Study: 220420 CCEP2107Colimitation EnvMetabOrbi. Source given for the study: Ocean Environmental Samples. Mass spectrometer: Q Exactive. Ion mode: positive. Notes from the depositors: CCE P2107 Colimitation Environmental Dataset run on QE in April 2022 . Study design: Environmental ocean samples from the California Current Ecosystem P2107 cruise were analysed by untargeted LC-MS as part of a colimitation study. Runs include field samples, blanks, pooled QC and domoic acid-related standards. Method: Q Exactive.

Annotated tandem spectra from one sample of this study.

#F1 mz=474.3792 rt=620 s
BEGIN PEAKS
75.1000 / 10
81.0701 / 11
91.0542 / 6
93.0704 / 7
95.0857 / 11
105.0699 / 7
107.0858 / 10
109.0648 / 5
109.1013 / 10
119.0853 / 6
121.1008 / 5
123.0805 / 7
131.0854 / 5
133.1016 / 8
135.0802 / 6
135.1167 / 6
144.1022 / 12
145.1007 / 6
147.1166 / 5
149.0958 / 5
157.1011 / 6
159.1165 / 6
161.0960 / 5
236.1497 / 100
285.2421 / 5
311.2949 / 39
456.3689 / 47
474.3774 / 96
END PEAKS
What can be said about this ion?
Level 3: LDGTS 16:0 | C26H51NO6 | [M+H]+.
Assigned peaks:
- 474.3774: precursor
- 456.3689: C26H50NO5+ (H2O lost)
- 311.2949: C20H39O2+
- 285.2421: C17H33O3+
- 236.1497: C10H22NO5+
- 161.0960: C11H13O+
- 159.1165: C12H15+
- 157.1011: C12H13+
- 149.0958: C10H13O+
- 147.1166: C11H15+
- 145.1007: C11H13+
- 144.1022: C7H14NO2+
- 135.1167: C10H15+
- 135.0802: C9H11O+
- 133.1016: C10H13+
- 131.0854: C10H11+
- 123.0805: C8H11O+
- 121.1008: C9H13+
- 119.0853: C9H11+
- 109.1013: C8H13+
- 109.0648: C7H9O+
- 107.0858: C8H11+
- 105.0699: C8H9+
- 95.0857: C7H11+
- 93.0704: C7H9+
- 91.0542: C7H7+
- 81.0701: C6H9+

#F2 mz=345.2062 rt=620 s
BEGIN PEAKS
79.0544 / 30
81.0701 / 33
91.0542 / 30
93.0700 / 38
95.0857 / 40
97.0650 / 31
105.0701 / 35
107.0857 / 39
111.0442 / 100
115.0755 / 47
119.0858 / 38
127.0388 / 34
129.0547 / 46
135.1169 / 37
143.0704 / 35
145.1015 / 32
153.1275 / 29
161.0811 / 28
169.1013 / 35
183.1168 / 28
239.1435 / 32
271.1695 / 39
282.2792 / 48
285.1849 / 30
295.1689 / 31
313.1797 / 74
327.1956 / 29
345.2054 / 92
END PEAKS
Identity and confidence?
Ion formula C21H29O4+; adduct and structure open.
Assigned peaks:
- 345.2054: precursor
- 327.1956: C21H27O3+ (H2O lost)
- 313.1797: C20H25O3+ (CH4O lost)
- 295.1689: C20H23O2+ (CH6O2 lost)
- 285.1849: C19H25O2+ (C2H4O2 lost)
- 271.1695: C18H23O2+ (C3H6O2 lost)
- 239.1435: C17H19O+
- 183.1168: C14H15+
- 169.1013: C13H13+
- 161.0811: C7H13O4+
- 153.1275: C10H17O+
- 145.1015: C11H13+
- 143.0704: C7H11O3+
- 135.1169: C10H15+
- 129.0547: C6H9O3+
- 127.0388: C6H7O3+
- 119.0858: C9H11+
- 115.0755: C6H11O2+
- 111.0442: C6H7O2+
- 107.0857: C8H11+
- 105.0701: C8H9+
- 97.0650: C6H9O+
- 95.0857: C7H11+
- 93.0700: C7H9+
- 91.0542: C7H7+
- 81.0701: C6H9+
- 79.0544: C6H7+

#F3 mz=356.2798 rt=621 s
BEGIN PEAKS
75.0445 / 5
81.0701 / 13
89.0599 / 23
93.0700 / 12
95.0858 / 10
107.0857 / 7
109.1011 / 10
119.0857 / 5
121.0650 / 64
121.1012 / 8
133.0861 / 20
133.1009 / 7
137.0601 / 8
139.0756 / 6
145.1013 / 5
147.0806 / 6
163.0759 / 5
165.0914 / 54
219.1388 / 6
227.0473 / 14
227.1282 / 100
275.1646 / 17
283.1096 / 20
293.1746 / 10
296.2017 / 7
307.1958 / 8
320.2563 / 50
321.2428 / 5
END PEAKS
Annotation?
Ion C20H38NO4+, likely [M+NH4]+ of C20H34O4; structure open. Likely class: Benzene and substituted derivatives.
Assigned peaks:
- 321.2428: C20H33O3+ (H2O + NH3 lost)
- 227.1282: C12H19O4+
- 165.0914: C10H13O2+
- 163.0759: C10H11O2+
- 147.0806: C10H11O+
- 145.1013: C11H13+
- 139.0756: C8H11O2+
- 137.0601: C8H9O2+
- 133.1009: C10H13+
- 121.1012: C9H13+
- 121.0650: C8H9O+
- 119.0857: C9H11+
- 109.1011: C8H13+
- 107.0857: C8H11+
- 95.0858: C7H11+
- 93.0700: C7H9+
- 81.0701: C6H9+
- 75.0445: C3H7O2+
Candidates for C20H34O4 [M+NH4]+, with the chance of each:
- CC(C)(C)CC(C)(C)c1ccc(OCCOCCOCCO)cc1 49%
- none of these 51%

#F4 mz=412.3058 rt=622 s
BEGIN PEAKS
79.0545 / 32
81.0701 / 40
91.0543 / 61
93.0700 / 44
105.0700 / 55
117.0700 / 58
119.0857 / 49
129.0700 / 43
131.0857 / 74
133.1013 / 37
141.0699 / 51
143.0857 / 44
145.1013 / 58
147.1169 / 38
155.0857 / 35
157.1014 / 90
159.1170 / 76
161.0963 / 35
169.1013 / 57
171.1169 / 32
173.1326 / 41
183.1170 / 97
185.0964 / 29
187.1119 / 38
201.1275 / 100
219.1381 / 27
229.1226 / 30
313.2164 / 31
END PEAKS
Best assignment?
Ion formula C23H42NO5+; adduct and structure open.
Assigned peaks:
- 313.2164: C21H29O2+ (C2H13NO3 lost)
- 219.1381: C14H19O2+
- 201.1275: C14H17O+
- 187.1119: C13H15O+
- 185.0964: C13H13O+
- 183.1170: C14H15+
- 173.1326: C13H17+
- 171.1169: C13H15+
- 169.1013: C13H13+
- 161.0963: C11H13O+
- 159.1170: C12H15+
- 157.1014: C12H13+
- 155.0857: C12H11+
- 147.1169: C11H15+
- 145.1013: C11H13+
- 143.0857: C11H11+
- 141.0699: C11H9+
- 133.1013: C10H13+
- 131.0857: C10H11+
- 129.0700: C10H9+
- 119.0857: C9H11+
- 117.0700: C9H9+
- 105.0700: C8H9+
- 93.0700: C7H9+
- 91.0543: C7H7+
- 81.0701: C6H9+
- 79.0545: C6H7+

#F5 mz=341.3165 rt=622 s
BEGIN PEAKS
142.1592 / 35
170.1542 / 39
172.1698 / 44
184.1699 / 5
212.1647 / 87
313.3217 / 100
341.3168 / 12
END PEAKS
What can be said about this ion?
Ion C20H41N2O2+, likely [M+H]+ of C20H40N2O2; structure open.
Assigned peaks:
- 341.3168: precursor
- 313.3217: C19H41N2O+ (CO lost)
- 212.1647: C12H22NO2+
- 184.1699: C11H22NO+
- 172.1698: C10H22NO+
- 170.1542: C10H20NO+
- 142.1592: C9H20N+
